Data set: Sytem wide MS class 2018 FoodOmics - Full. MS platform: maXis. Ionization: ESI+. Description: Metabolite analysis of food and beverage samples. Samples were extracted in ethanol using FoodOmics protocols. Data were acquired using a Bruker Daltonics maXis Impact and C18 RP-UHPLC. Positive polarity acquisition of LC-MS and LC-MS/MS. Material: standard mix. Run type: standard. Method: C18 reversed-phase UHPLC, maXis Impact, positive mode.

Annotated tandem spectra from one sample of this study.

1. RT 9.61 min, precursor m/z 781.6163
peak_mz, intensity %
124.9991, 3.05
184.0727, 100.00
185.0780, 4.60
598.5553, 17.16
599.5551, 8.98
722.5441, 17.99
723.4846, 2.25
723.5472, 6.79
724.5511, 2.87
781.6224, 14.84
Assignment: The ion is C43H87N2NaO6P+. Likely class: Sphingolipids.
Peaks:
- 781.6224: precursor
- 722.5441: C40H78NNaO6P+ (loss of C3H9N)

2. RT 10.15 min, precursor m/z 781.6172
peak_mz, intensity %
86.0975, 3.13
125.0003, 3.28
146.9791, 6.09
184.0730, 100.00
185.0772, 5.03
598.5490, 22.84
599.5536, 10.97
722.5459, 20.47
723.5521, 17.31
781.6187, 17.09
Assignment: The ion is C43H87N2NaO6P+. Likely class: Sphingolipids.
Peaks:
- 781.6187: precursor
- 722.5459: C40H78NNaO6P+ (loss of C3H9N)

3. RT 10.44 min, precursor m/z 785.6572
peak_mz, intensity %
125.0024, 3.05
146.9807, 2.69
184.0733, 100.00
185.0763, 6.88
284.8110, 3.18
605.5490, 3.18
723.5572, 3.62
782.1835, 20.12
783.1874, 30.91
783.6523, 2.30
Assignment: [M+H]+ of SM 40:2;O2, C45H89N2O6P.
Peaks:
- 184.0733: C5H15NO4P+

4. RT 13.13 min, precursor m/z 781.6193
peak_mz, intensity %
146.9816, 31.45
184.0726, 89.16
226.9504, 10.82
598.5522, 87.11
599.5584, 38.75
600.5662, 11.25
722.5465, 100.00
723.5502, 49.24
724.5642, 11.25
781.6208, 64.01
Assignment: C43H87N2NaO6P+; most likely C43H87N2O6P as [M+Na]+. No structure assigned. Likely class: Sphingolipids.
Peaks:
- 781.6208: precursor
- 722.5465: C40H78NNaO6P+ (loss of C3H9N)
- 146.9816: C2H5NaO4P+
